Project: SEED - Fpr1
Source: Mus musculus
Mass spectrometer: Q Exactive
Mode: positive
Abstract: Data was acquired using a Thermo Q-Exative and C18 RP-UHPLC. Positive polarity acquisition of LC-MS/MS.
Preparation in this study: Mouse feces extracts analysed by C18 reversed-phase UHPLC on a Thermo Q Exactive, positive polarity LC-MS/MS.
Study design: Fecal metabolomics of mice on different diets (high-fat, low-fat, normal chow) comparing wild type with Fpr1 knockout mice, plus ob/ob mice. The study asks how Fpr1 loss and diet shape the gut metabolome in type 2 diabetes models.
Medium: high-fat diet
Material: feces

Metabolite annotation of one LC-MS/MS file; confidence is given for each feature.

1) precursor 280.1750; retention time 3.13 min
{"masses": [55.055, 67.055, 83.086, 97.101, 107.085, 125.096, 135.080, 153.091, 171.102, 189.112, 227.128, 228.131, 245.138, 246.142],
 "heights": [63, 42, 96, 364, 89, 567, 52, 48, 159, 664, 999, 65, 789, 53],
 "label": ["C4H7+", "C5H7+", "C6H11+", "C7H13+", "C8H11+", "C8H13O+", "C9H11O+", "C9H13O2+", "C9H15O3+", "C9H17O4+", "C12H19O4+", "", "C12H21O5+", ""]}
Annotation: Ion C12H26NO6+, likely [M+NH4]+ of C12H22O6; structure open.

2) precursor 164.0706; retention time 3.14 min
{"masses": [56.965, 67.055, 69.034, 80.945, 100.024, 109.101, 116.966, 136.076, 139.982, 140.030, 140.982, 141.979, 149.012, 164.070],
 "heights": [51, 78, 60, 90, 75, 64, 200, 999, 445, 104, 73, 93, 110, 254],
 "label": ["", "C5H7+", "C4H5O+", "", "", "", "", "C8H10NO+", "", "", "", "", "", "C9H10NO2+ precursor"]}
Annotation: Ion formula C9H10NO2+; adduct and structure open. This ion alone may not settle the call.

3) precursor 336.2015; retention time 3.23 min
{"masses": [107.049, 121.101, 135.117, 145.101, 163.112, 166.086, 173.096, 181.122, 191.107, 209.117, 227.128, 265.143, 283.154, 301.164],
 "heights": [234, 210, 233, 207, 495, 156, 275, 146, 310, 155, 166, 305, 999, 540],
 "label": ["C7H7O+", "C9H13+", "C10H15+", "C11H13+", "C11H15O+", "C9H12NO2+", "C12H13O+", "C11H17O2+", "C12H15O2+", "C12H17O3+", "C12H19O4+", "C15H21O4+", "C15H23O5+", "C15H25O6+"]}
Annotation: Ion C15H30NO7+, likely [M+NH4]+ of C15H26O7; structure open.

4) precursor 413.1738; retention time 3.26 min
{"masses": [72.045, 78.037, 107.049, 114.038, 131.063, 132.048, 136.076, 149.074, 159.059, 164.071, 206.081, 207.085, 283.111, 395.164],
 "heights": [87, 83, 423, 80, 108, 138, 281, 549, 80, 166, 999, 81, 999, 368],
 "label": ["C3H6NO+", "C2H8NS+", "C7H7O+", "C5H8NS+", "C5H11N2S+", "C5H10NOS+", "C8H10NO+", "C5H13N2OS+", "C6H11N2OS+", "C9H10NO2+", "C11H12NO3+", "", "C13H19N2O3S+", "C19H27N2O5S+"]}
Annotation: Ion C19H29N2O6S+, likely [M+H]+ of C19H28N2O6S; structure open. Likely class: Carboxylic acids and derivatives.
Candidates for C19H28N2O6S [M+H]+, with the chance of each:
- CC(C)(CO)C(O)C(=O)NCCC(=O)NCCSC(=O)Cc1ccc(O)cc1 (in silico) 0.18
- none of these 0.82

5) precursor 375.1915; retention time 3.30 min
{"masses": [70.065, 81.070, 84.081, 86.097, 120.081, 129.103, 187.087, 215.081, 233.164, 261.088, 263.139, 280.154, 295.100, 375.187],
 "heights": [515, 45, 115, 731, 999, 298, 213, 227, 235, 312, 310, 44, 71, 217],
 "label": ["C4H8N+", "C6H9+", "C5H10N+", "C5H12N+", "C8H10N+", "C6H13N2O+", "C11H11N2O+", "C12H11N2O2+", "C14H21N2O+", "C13H13N2O4+", "C14H19N2O3+", "C15H22NO4+", "", "C20H27N2O5+ precursor"]}
Annotation: Ion formula probably C20H27N2O5+.

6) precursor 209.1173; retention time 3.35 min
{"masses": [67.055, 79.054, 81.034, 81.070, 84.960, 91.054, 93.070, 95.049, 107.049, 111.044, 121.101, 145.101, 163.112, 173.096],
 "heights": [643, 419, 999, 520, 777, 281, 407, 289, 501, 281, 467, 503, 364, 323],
 "label": ["C5H7+", "C6H7+", "C5H5O+", "C6H9+", "", "C7H7+", "C7H9+", "C6H7O+", "C7H7O+", "C6H7O2+", "C9H13+", "C11H13+", "C11H15O+", "C12H13O+"]}
Annotation: Ion formula C12H17O3+; adduct and structure open.

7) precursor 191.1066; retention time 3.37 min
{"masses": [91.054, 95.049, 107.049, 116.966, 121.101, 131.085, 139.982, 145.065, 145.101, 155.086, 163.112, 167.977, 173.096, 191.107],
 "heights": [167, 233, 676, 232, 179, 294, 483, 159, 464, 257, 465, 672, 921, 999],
 "label": ["C7H7+", "C6H7O+", "C7H7O+", "", "C9H13+", "C10H11+", "", "C10H9O+", "C11H13+", "C12H11+", "C11H15O+", "", "C12H13O+", "C12H15O2+ precursor"]}
Annotation: Ion formula C12H15O2+; adduct and structure open.

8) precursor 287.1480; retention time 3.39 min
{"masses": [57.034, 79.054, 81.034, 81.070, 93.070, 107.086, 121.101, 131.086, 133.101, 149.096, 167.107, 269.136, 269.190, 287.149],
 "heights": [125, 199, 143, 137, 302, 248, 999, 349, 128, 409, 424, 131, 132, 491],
 "label": ["C3H5O+", "C6H7+", "C5H5O+", "C6H9+", "C7H9+", "C8H11+", "C9H13+", "C10H11+", "C10H13+", "C10H13O+", "C10H15O2+", "", "", "C14H23O6+ precursor"]}
Annotation: The ion is best explained as C14H23O6+.
